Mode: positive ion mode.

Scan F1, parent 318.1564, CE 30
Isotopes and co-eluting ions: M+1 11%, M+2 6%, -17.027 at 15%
    MZ 70.0657 INT 11 C4H8N+
    MZ 86.0965 INT 24 C5H12N+
    MZ 116.0706 INT 13 C5H10NO2+
    MZ 144.0444 INT 94 C9H6NO+
    MZ 158.0922 INT 17 C6H12N3O2+
    MZ 159.1131 INT 14 C7H15N2O2+
    MZ 173.1285 INT 49
    MZ 175.1189 INT 48 C6H15N4O2+
    MZ 201.1234 INT 20 C9H17N2O3+
    MZ 318.1561 INT 100 C15H20N5O3+ precursor
Result: Ion C15H20N5O3+; neutral C15H19N5O3, RDBE 9; structure open. RT = 5.4 min

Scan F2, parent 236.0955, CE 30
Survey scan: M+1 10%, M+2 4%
    MZ 55.0550 INT 8 C4H7+
    MZ 83.0858 INT 100 C6H11+
    MZ 111.0801 INT 11 C7H11O+
    MZ 126.0220 INT 23 C2H8NO3S+
    MZ 236.0951 INT 6 C9H18NO4S+ precursor
Result: C9H18NO4S+; most likely C9H17NO4S as [M+H]+. No structure assigned. RT = 5.4 min.
Chance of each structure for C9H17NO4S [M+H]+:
- 2-(cyclohexanecarbonylamino)ethanesulfonic acid, O=C(NCCS(=O)(=O)O)C1CCCCC1 (in silico): 15%
- none of these: 85%

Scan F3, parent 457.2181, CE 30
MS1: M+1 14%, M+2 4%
    MZ 107.0494 INT 11 C7H7O+
    MZ 121.0647 INT 10 C8H9O+
    MZ 136.0756 INT 31 C8H10NO+
    MZ 138.0549 INT 10 C7H8NO2+
    MZ 210.1121 INT 18 C11H16NO3+
    MZ 373.1756 INT 100 C20H25N2O5+ loss of CH8O4
    MZ 374.1794 INT 14
    MZ 421.1973 INT 59 C21H29N2O7+ loss of 2 H2O
    MZ 439.2065 INT 17 C21H31N2O8+ loss of H2O
    MZ 457.2210 INT 24 C21H33N2O9+ precursor
Result: C21H33N2O9+; most likely C21H32N2O9 as [M+H]+. No structure assigned. RT = 5.4 min

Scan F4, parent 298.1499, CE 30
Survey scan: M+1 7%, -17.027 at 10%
    MZ 73.0289 INT 100 C3H5O2+
    MZ 87.0444 INT 13 C4H7O2+
    MZ 89.0600 INT 10 C4H9O2+
    MZ 103.0391 INT 31 C4H7O3+
    MZ 117.0547 INT 15 C5H9O3+
    MZ 133.0862 INT 7
    MZ 147.0650 INT 6 C6H11O4+
    MZ 182.0502 INT 8
    MZ 235.1178 INT 6 C10H19O6+ loss of CH5NO2
    MZ 263.1125 INT 61 C11H19O7+ loss of H2O + NH3
Result: C11H24NO8+; most likely C11H20O8 as [M+NH4]+. No structure assigned. Class: Carboxylic acids and derivatives. RT = 5.4 min.
Chance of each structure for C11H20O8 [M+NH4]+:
- O=COCCOCCOCCOCCOCC(=O)O (in silico): 19%
- none of these: 81%

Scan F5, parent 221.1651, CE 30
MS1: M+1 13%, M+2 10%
    MZ 69.0704 INT 4 C5H9+
    MZ 86.0966 INT 100 C5H12N+
    MZ 91.0542 INT 25 C7H7+
    MZ 103.1230 INT 7 C5H15N2+
    MZ 120.0808 INT 9 C8H10N+
    MZ 204.1385 INT 45 C13H18NO+ loss of NH3
    MZ 221.1651 INT 88 C13H21N2O+ precursor
Result: C13H21N2O+; most likely C13H20N2O as [M+H]+. No structure assigned. Class: Benzene and substituted derivatives. RT = 5.5 min.
Chance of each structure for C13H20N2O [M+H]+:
- N-(5-aminopentyl)-2-phenylacetamide, NCCCCCNC(=O)Cc1ccccc1 (in silico): 23%
- none of these: 77%

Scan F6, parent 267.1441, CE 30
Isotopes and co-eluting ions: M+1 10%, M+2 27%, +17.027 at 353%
    MZ 72.9376 INT 10
    MZ 73.0289 INT 98 C3H5O2+
    MZ 89.0597 INT 100 C4H9O2+
    MZ 113.9637 INT 53
    MZ 117.0545 INT 10 C5H9O3+
    MZ 131.9742 INT 49
    MZ 133.0858 INT 43
    MZ 154.9902 INT 7
    MZ 172.0055 INT 8
    MZ 239.1490 INT 22 C10H23O6+ loss of CO
Result: C11H23O7+; most likely C11H22O7 as [M+H]+. No structure assigned. Class: Carboxylic acids and derivatives. RT = 5.5 min.
Chance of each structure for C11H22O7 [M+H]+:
- O=COCCOCCOCCOCCOCCO (in silico): 22%
- none of these: 78%

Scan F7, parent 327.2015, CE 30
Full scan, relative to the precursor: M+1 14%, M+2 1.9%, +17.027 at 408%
    MZ 89.0597 INT 100 C4H9O2+
    MZ 133.0858 INT 57
    MZ 177.1120 INT 15 C8H17O4+
    MZ 327.2013 INT 23 C14H31O8+ precursor
Result: The ion is C14H31O8+. RT = 5.5 min

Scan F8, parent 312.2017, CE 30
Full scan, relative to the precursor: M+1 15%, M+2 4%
    MZ 70.0658 INT 6
    MZ 73.0290 INT 15 C3H5O2+
    MZ 86.0965 INT 11
    MZ 89.0599 INT 20 C4H9O2+
    MZ 101.0597 INT 100 C5H9O2+
    MZ 103.0390 INT 12 C4H7O3+
    MZ 133.0861 INT 10
    MZ 239.1490 INT 18 C10H23O6+ loss of C3H7NO
    MZ 267.1450 INT 15
    MZ 312.2021 INT 28 C13H30NO7+ precursor
Result: C13H30NO7+; most likely C13H26O7 as [M+NH4]+. No structure assigned. RT = 5.5 min.
Chance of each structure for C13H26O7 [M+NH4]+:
- CCOC(=O)CCOCCOCCOCCOCCO: 11%
- CCC(=O)OCCOCCOCCOCCOCCO (in silico): 7%
- none of these: 82%

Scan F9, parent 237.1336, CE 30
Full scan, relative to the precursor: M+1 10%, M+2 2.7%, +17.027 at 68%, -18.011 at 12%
    MZ 87.0442 INT 100 C4H7O2+
Result: C10H21O6+; most likely C10H20O6 as [M+H]+. No structure assigned. RT = 5.6 min

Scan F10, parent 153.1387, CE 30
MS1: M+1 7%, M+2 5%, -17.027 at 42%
    MZ 69.0704 INT 7 C5H9+ loss of C4H8N2
    MZ 80.0497 INT 31 C5H6N+ loss of C4H11N
    MZ 83.0491 INT 5
    MZ 84.0810 INT 11 C5H10N+ loss of C4H7N
    MZ 86.0966 INT 44 C5H12N+ loss of C4H5N
    MZ 97.0647 INT 7
    MZ 130.9816 INT 5
    MZ 136.1120 INT 100 C9H14N+ loss of NH3
    MZ 153.1390 INT 7 C9H17N2+ precursor
Result: The ion is C9H17N2+. RT = 5.6 min

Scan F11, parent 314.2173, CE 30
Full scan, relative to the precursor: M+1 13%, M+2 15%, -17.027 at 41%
    MZ 59.0498 INT 6 C3H7O+
    MZ 70.0657 INT 6
    MZ 87.0442 INT 9 C4H7O2+
    MZ 89.0598 INT 100 C4H9O2+
    MZ 130.0499 INT 21
    MZ 133.0858 INT 63
    MZ 177.1123 INT 9
    MZ 239.1489 INT 26 C10H23O6+ loss of C3H9NO
    MZ 270.1502 INT 8
    MZ 297.1906 INT 67 C13H29O7+ loss of NH3
Result: The ion is C13H32NO7+. RT = 5.6 min

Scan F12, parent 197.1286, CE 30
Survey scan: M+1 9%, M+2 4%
    MZ 80.0498 INT 15 C5H6N+
    MZ 84.0812 INT 8 C5H10N+
    MZ 86.0967 INT 28 C5H12N+
    MZ 136.1121 INT 100 C9H14N+ loss of CH3NO2
    MZ 153.1387 INT 29 C9H17N2+ loss of CO2
Result: Best ion formula, uncertain: C10H17N2O2+. RT = 5.6 min

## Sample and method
Mass spectrometer: Thermo Scientific Q Exactive Plus
Repository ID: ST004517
